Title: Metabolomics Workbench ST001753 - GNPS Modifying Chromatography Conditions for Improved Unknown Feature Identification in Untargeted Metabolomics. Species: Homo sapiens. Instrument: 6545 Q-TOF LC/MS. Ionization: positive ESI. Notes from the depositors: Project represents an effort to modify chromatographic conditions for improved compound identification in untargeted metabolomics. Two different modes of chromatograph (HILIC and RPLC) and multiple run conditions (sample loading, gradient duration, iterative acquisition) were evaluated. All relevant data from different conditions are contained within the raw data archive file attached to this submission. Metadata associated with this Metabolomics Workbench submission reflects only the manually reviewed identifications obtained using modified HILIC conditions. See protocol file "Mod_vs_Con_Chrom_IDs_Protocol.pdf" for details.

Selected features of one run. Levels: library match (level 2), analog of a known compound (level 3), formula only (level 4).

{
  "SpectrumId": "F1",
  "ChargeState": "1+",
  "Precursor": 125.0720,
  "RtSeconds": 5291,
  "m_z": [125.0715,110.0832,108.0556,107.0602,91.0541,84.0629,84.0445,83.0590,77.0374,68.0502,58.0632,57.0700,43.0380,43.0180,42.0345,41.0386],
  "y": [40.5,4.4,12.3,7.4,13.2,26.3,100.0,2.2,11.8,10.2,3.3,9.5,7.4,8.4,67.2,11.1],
  "assignment": ["C6H9N2O+ (precursor)","","","C6H7N2+ loss of H2O","","","C4H6NO+ loss of C2H3N","","","C4H6N+ loss of C2H3NO","","C4H9+ loss of C2N2O","","C2H3O+ loss of C4H6N2","C2H4N+ loss of C4H5NO","C3H5+ loss of C3H4N2O"]
}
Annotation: Ion formula C6H9N2O+; adduct and structure open.

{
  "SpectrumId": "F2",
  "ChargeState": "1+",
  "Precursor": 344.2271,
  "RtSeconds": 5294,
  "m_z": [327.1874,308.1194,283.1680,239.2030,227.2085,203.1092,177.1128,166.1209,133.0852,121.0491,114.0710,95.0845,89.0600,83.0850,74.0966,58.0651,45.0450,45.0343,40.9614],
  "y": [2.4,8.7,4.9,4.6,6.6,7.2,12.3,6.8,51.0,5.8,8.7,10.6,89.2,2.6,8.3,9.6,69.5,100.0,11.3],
  "assignment": ["","","","","","","C8H17O4+ from *CCOCCOCCOCCO","","C6H13O3+ from *CCOCCOCCO","C4H9O4+","","C7H11+","C4H9O2+ from *CCOCCO","","","","","C2H5O+",""]
}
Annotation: heptaethylene glycol, OCCOCCOCCOCCOCCOCCOCCO; C14H30O8, [M+NH4]+. No standard was run. Likely class: Organooxygen compounds.
Possible structures for C14H30O8 [M+NH4]+ (probability): heptaethylene glycol, OCCOCCOCCOCCOCCOCCOCCO 94%; other 6%

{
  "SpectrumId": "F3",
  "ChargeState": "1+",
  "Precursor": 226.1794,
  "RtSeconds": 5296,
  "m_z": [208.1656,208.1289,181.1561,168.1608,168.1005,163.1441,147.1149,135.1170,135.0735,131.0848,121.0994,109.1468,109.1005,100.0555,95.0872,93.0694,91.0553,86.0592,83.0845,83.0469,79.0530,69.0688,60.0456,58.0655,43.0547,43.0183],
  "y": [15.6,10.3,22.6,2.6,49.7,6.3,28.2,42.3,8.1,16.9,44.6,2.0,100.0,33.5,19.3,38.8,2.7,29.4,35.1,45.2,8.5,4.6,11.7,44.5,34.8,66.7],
  "assignment": ["","","","","C9H14NO2+ loss of C4H10","","","C10H15+ loss of C3H9NO2","","C10H11+ loss of C3H13NO2","","","C8H13+","","","C7H9+","","C4H8NO+","C6H11+","","","C5H9+","","C3H8N+","C3H7+","C2H3O+"]
}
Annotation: Ion formula C13H24NO2+; adduct and structure open.

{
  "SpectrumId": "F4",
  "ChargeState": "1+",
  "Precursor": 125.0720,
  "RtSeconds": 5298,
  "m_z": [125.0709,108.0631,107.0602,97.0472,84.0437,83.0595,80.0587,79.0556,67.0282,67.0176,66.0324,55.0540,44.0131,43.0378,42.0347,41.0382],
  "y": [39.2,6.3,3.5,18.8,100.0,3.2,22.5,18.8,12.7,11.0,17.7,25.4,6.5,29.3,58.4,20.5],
  "assignment": ["C6H9N2O+ (precursor)","","","","C4H6NO+ loss of C2H3N","","","","C3H3N2+ loss of C3H6O","C4H3O+ loss of C2H6N2","","C4H7+ loss of C2H2N2O","CH2NO+ loss of C5H7N","","C2H4N+ loss of C4H5NO","C3H5+ loss of C3H4N2O"]
}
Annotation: Ion formula C6H9N2O+; adduct and structure open.

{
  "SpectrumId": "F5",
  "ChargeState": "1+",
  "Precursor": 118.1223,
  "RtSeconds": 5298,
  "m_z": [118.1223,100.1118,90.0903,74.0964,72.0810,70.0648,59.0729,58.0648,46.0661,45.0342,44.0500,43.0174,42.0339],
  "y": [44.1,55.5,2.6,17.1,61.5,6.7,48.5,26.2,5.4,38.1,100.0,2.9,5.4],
  "assignment": ["C6H16NO+ (precursor)","C6H14N+ loss of H2O","","C4H12N+ loss of C2H4O","C4H10N+ loss of C2H6O","C4H8N+ loss of C2H8O","","C3H8N+ loss of C3H8O","","C2H5O+ loss of C4H11N","C2H6N+ loss of C4H10O","",""]
}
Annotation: Neutral formula C6H15NO ([M+H]+); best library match N,N-Diethylethanolamine, SMILES CCN(CC)CCO. Class: Organonitrogen compounds.

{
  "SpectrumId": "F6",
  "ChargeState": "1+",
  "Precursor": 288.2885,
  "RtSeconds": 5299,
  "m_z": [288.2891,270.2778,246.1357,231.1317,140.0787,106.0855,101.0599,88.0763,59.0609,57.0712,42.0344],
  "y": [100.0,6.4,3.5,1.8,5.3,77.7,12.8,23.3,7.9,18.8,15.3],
  "assignment": ["C17H38NO2+ (precursor)","C17H36NO+ loss of H2O","","","","C4H12NO2+","C5H9O2+","C4H10NO+","","","C2H4N+"]
}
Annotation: Ion formula C17H38NO2+; adduct and structure open.
Possible structures for C17H34O2 [M+NH4]+ (probability): Methyl hexadecanoate, CCCCCCCCCCCCCCCC(=O)OC 30%; FA 17:0, CCCCCCCCCCCCCCCCC(=O)O 11%; other 59%

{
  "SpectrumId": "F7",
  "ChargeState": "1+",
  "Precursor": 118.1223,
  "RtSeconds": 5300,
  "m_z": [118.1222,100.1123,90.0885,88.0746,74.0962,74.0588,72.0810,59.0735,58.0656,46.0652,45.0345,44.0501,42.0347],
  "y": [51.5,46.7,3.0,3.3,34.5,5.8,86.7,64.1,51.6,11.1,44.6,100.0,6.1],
  "assignment": ["C6H16NO+ (precursor)","C6H14N+ loss of H2O","","","C4H12N+ loss of C2H4O","","C4H10N+ loss of C2H6O","","C3H8N+ loss of C3H8O","C2H8N+ loss of C4H8O","","C2H6N+ loss of C4H10O",""]
}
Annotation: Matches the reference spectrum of N,N-Diethylethanolamine. Formula C6H15NO, ion [M+H]+, structure CCN(CC)CCO. Belongs to Organic nitrogen compounds / Organonitrogen compounds.

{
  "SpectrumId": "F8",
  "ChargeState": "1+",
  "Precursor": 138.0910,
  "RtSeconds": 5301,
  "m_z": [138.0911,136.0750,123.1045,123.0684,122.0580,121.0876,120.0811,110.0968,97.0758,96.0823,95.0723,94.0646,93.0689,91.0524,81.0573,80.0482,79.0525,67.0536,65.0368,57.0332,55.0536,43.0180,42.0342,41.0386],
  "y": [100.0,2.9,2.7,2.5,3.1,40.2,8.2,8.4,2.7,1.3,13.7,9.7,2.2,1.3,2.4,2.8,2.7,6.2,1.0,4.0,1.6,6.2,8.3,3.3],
  "assignment": ["C8H12NO+ (precursor)","","","","","C8H11N+•","C8H10N+ loss of H2O","C7H12N+ loss of CO","","","","C6H8N+ loss of C2H4O","C7H9+ loss of CH3NO","","","","","C5H7+ loss of C3H5NO","","C3H5O+ loss of C5H7N","","C2H3O+ loss of C6H9N","C2H4N+ loss of C6H8O","C3H5+ loss of C5H7NO"]
}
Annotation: Likely formula C8H11NO ([M+H]+, ion C8H12NO+).
Possible structures (probability): 2,4,6-Trimethylpyridine 1-oxide, Cc1cc(C)[n+]([O-])c(C)c1 as [M+H]+ 25%; 1-hydroxy-2,4,5-trimethylpyridin-1-ium, Cc1cc(C)[n+](O)cc1C as [M]+ 13%; 1-hydroxy-2,3,6-trimethylpyridin-1-ium, Cc1ccc(C)[n+](O)c1C as [M]+ 9%; 1-hydroxy-2,3,4-trimethylpyridin-1-ium, Cc1cc[n+](O)c(C)c1C as [M]+ 7%; 2,3,5-trimethyl-1-oxidopyridin-1-ium, Cc1cc(C)c(C)[n+]([O-])c1 as [M+H]+ 4%; other 42%

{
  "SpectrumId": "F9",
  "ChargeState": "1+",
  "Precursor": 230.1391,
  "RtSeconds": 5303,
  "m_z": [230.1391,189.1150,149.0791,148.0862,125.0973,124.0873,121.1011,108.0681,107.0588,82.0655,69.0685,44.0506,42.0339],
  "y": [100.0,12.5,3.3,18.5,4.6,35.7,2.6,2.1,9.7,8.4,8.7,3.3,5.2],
  "assignment": ["C12H16N5+ (precursor)","","","C8H10N3+ loss of C4H6N2","","C6H10N3+","C9H13+","","","C5H8N+","","","C2H4N+"]
}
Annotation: Ion formula C12H16N5+; adduct and structure open. Likely class: Diazines.

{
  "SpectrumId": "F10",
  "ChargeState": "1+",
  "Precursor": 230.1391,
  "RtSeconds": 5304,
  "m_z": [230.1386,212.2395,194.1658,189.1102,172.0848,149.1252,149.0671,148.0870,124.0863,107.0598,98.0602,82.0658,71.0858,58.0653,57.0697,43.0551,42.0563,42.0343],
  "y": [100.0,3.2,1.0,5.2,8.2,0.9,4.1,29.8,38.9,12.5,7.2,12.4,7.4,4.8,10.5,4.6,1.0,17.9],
  "assignment": ["C12H16N5+ (precursor)","","","","","","","C8H10N3+ loss of C4H6N2","C6H10N3+","C6H7N2+","","C5H8N+","C5H11+","C3H8N+","C4H9+","C3H7+","","C2H4N+"]
}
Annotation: Ion formula C12H16N5+; adduct and structure open. Likely class: Diazines.

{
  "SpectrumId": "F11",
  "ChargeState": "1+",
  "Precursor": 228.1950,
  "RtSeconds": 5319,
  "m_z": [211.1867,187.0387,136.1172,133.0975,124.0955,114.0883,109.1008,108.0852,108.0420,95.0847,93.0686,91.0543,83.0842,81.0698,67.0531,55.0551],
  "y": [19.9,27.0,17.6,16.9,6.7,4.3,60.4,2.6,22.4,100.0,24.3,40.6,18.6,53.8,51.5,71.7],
  "assignment": ["","","","","","","C8H13+","","","C7H11+","","C7H7+","","C6H9+","C5H7+","C4H7+"]
}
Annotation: Ion formula C13H26NO2+; adduct and structure open.

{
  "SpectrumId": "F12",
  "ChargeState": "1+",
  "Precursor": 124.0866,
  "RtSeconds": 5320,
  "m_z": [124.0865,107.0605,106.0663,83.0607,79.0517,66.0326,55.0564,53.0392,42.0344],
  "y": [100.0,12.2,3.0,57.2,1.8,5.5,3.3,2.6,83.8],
  "assignment": ["C6H10N3+ (precursor)","C6H7N2+ loss of NH3","","C4H7N2+ loss of C2H3N","","","","","C2H4N+ loss of C4H6N2"]
}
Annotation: Ion formula C6H10N3+; adduct and structure open.

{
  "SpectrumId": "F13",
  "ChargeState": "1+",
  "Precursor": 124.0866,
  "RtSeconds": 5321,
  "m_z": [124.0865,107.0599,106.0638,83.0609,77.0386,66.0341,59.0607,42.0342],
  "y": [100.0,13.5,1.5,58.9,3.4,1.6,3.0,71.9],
  "assignment": ["C6H10N3+ (precursor)","C6H7N2+ loss of NH3","","C4H7N2+ loss of C2H3N","","","C2H7N2+ loss of C4H3N","C2H4N+ loss of C4H6N2"]
}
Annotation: Ion formula C6H10N3+; adduct and structure open.

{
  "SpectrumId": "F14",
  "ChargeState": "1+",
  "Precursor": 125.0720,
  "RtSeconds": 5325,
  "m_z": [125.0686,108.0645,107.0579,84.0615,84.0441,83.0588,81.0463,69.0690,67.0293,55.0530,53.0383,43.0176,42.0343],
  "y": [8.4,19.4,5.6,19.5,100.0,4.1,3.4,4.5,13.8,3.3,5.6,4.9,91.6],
  "assignment": ["","","","","C4H6NO+ loss of C2H3N","","","C5H9+ loss of CN2O","C3H3N2+ loss of C3H6O","","C4H5+ loss of C2H4N2O","C2H3O+ loss of C4H6N2","C2H4N+ loss of C4H5NO"]
}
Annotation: Ion formula C6H9N2O+; adduct and structure open.

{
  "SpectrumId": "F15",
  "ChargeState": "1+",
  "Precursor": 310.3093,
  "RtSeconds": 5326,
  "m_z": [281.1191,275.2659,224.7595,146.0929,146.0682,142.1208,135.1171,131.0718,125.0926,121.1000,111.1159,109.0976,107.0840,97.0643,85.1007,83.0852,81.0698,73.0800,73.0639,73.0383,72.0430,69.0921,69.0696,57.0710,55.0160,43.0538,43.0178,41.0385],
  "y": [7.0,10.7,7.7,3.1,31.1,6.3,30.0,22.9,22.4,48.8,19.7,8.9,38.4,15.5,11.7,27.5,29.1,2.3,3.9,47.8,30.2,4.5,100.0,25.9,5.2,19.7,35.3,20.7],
  "assignment": ["","","","","","","C10H15+","","","C9H13+","C8H15+","","","C6H9O+","C6H13+","C6H11+","C6H9+","","","","","","C5H9+","","","C3H7+","C2H3O+","C3H5+"]
}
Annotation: Ion formula C20H40NO+; adduct and structure open.

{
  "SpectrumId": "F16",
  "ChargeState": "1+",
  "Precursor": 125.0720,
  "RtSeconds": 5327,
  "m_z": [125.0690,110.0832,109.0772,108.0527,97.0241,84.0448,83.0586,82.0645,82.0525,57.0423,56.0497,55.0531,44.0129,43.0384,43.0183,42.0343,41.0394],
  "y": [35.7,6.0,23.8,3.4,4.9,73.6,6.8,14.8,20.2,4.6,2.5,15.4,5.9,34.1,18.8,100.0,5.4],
  "assignment": ["","","","","","C4H6NO+ loss of C2H3N","","C5H8N+ loss of HNCO","","","","C4H7+ loss of C2H2N2O","CH2NO+ loss of C5H7N","","C2H3O+ loss of C4H6N2","C2H4N+ loss of C4H5NO","C3H5+ loss of C3H4N2O"]
}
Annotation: Ion formula C6H9N2O+; adduct and structure open.

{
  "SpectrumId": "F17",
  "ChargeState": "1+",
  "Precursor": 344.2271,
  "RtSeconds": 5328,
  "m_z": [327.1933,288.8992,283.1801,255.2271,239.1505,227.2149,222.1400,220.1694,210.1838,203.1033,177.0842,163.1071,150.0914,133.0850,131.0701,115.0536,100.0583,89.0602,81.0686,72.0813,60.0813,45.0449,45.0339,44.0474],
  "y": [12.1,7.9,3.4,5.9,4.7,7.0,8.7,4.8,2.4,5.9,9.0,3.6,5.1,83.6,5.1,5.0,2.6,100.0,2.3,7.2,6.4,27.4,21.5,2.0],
  "assignment": ["","","","","","","","","","","","","C9H12NO+","C6H13O3+ from *CCOCCOCCO","C6H11O3+","C9H7+","","C4H9O2+ from *CCOCCO","","","","","C2H5O+",""]
}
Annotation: heptaethylene glycol, OCCOCCOCCOCCOCCOCCOCCO; C14H30O8, [M+NH4]+. No standard was run. Likely class: Organooxygen compounds.
Possible structures for C14H30O8 [M+NH4]+ (probability): heptaethylene glycol, OCCOCCOCCOCCOCCOCCOCCO 93%; other 7%

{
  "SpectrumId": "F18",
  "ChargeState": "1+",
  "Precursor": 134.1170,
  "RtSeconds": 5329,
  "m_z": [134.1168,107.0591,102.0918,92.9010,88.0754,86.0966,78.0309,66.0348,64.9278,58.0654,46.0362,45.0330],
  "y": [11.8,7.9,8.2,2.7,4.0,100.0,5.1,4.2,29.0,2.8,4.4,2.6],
  "assignment": ["C6H16NO2+ (precursor)","","C5H12NO+ loss of CH4O","","","C5H12N+ loss of CH4O2","","","","","",""]
}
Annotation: Likely formula C6H15NO2 ([M+H]+, ion C6H16NO2+).

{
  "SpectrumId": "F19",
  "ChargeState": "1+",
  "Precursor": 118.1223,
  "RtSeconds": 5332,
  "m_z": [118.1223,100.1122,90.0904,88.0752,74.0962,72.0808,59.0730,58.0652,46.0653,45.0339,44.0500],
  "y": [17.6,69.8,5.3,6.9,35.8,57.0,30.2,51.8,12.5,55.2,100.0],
  "assignment": ["C6H16NO+ (precursor)","C6H14N+ loss of H2O","","","C4H12N+ loss of C2H4O","C4H10N+ loss of C2H6O","","C3H8N+ loss of C3H8O","C2H8N+ loss of C4H8O","C2H5O+ loss of C4H11N","C2H6N+ loss of C4H10O"]
}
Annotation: Neutral formula C6H15NO ([M+H]+); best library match N,N-Diethylethanolamine, SMILES CCN(CC)CCO. Class: Organic nitrogen compounds / Organonitrogen compounds.

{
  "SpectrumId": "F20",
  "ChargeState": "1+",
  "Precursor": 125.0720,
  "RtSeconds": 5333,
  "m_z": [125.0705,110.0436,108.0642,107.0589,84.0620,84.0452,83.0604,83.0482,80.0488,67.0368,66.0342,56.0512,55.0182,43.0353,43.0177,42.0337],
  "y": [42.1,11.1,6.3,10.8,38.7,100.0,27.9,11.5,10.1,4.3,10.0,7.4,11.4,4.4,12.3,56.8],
  "assignment": ["C6H9N2O+ (precursor)","","","","","C4H6NO+ loss of C2H3N","C4H7N2+ loss of C2H2O","C5H7O+ loss of CH2N2","C5H6N+ loss of CH3NO","","C4H4N+ loss of C2H5NO","","C3H3O+ loss of C3H6N2","","C2H3O+ loss of C4H6N2","C2H4N+ loss of C4H5NO"]
}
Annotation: Ion formula C6H9N2O+; adduct and structure open.

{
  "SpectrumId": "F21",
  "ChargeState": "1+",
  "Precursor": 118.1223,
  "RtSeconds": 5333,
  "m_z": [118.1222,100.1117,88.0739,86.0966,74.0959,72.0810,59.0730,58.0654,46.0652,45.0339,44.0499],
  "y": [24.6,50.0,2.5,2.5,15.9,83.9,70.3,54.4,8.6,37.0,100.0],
  "assignment": ["C6H16NO+ (precursor)","C6H14N+ loss of H2O","","","C4H12N+ loss of C2H4O","C4H10N+ loss of C2H6O","","C3H8N+ loss of C3H8O","C2H8N+ loss of C4H8O","C2H5O+ loss of C4H11N","C2H6N+ loss of C4H10O"]
}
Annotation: C6H15NO, seen as [M+H]+. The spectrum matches N,N-Diethylethanolamine, CCN(CC)CCO (MSI level 2). Compound class: Organic nitrogen compounds / Organonitrogen compounds.

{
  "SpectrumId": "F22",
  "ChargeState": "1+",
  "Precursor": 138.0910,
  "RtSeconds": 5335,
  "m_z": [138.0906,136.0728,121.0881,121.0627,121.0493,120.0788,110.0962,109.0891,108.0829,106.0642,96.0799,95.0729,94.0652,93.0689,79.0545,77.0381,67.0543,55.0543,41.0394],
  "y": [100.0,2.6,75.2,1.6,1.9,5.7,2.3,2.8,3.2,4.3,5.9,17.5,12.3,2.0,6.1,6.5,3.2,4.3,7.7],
  "assignment": ["C8H12NO+ (precursor)","","C8H11N+•","","","","","","","C7H8N+ loss of CH4O","C6H10N+ loss of C2H2O","","C6H8N+ loss of C2H4O","","C6H7+ loss of C2H5NO","C6H5+ loss of C2H7NO","C5H7+ loss of C3H5NO","C4H7+ loss of C4H5NO","C3H5+ loss of C5H7NO"]
}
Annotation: Likely formula C8H11NO ([M+H]+, ion C8H12NO+).
